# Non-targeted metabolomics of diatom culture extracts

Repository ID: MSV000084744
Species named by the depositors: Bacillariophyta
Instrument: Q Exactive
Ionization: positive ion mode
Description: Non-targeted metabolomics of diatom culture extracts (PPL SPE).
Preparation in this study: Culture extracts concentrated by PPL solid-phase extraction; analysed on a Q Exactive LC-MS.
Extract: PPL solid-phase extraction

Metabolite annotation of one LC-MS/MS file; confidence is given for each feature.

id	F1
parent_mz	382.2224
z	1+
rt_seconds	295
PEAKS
- 347.1846:34% C20H27O5+ (H2O + NH3 lost)
- 329.1741:25% C20H25O4+ (2 H2O + NH3 lost)
- 301.1791:11% C19H25O3+ (CH7NO3 lost)
- 283.1686:7% C19H23O2+ (CH9NO4 lost)
- 219.1376:24% C14H19O2+ (C6H13NO4 lost)
- 205.1220:10% C13H17O2+ (C7H15NO4 lost)
- 199.1114:7% C14H15O+ (C6H17NO5 lost)
- 187.1114:9% C13H15O+ (C7H17NO5 lost)
- 179.1063:15% C11H15O2+
- 167.1064:8% C10H15O2+
- 163.0751:10% C10H11O2+
- 153.0907:11% C9H13O2+
- 149.0959:9%
- 135.0803:29%
- 123.0804:7%
- 123.0441:12% C7H7O2+
- 119.0855:7% C9H11+
- 113.0598:8% C6H9O2+
- 111.0442:100% C6H7O2+
- 107.0857:11% C8H11+
- 95.0495:39% C6H7O+
- 83.0496:24% C5H7O+
-> C20H32NO6+; most likely C20H28O6 as [M+NH4]+. No structure assigned.

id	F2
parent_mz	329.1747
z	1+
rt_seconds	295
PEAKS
- 311.1645:33% C20H23O3+ (H2O lost)
- 283.1691:38% C19H23O2+ (CH2O2 lost)
- 257.1354:100%
- 227.1065:26% C15H15O2+ (C5H10O2 lost)
- 219.1378:21% C14H19O2+ (C6H6O2 lost)
- 205.1222:49% C13H17O2+ (C7H8O2 lost)
- 199.1116:50% C14H15O+ (C6H10O3 lost)
- 187.1117:43% C13H15O+ (C7H10O3 lost)
- 171.1167:35% C13H15+ (C7H10O4 lost)
- 163.0753:27% C10H11O2+ (C10H14O2 lost)
- 151.0753:22% C9H11O2+ (C11H14O2 lost)
- 149.0961:23%
- 145.1011:23%
- 135.0804:62%
- 123.0442:39% C7H7O2+
- 121.1013:29%
- 119.0857:21% C9H11+
- 111.0443:36% C6H7O2+
- 109.0651:22% C7H9O+
- 107.0858:47% C8H11+
- 95.0496:90% C6H7O+
- 83.0497:100% C5H7O+
-> The ion is C20H25O4+. May be an in-source fragment of F1.

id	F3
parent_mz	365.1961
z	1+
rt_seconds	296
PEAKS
- 347.1855:10% C20H27O5+ (H2O lost)
- 329.1743:11% C20H25O4+ (2 H2O lost)
- 219.1377:16% C14H19O2+ (C6H10O4 lost)
- 205.1222:10% C13H17O2+ (C7H12O4 lost)
- 199.1116:9% C14H15O+ (C6H14O5 lost)
- 187.1116:10% C13H15O+ (C7H14O5 lost)
- 179.1065:16% C11H15O2+ (C9H14O4 lost)
- 163.0752:11% C10H11O2+
- 153.0909:13% C9H13O2+
- 149.0960:10%
- 135.0804:37%
- 123.0805:10%
- 123.0442:20% C7H7O2+
- 121.1013:8%
- 119.0857:12% C9H11+
- 113.0599:8% C6H9O2+
- 111.0443:100% C6H7O2+
- 109.0651:9% C7H9O+
- 107.0858:18% C8H11+
- 105.0702:8% C8H9+
- 95.0495:51% C6H7O+
- 83.0497:31% C5H7O+
-> C20H29O6+; most likely C20H28O6 as [M+H]+. No structure assigned.

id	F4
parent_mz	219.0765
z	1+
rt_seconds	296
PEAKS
- 219.0761:75% precursor
- 175.0862:40% C10H11N2O+ (CO2 lost)
- 173.1306:1%
- 173.0707:100% C10H9N2O+ (CH2O2 lost)
- 147.0914:3%
- 145.0758:12% C9H9N2+ (C2H2O3 lost)
- 135.0803:4%
- 118.0652:5% C8H8N+ (C3H3NO3 lost)
- 116.0494:1%
- 107.0857:1%
- 91.0545:2%
-> C11H11N2O3+; most likely C11H10N2O3 as [M+H]+. No structure assigned.

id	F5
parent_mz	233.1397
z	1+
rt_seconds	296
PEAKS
- 233.1389:24% precursor
- 202.0972:100% C11H12N3O+ (CH5N lost)
- 187.1114:1%
- 176.1181:59% C10H14N3+ (C2H3NO lost)
- 173.0960:1%
- 161.0947:2%
- 123.0805:1%
- 117.0548:2%
-> The ion is C12H17N4O+. Likely class: Benzimidazoles.
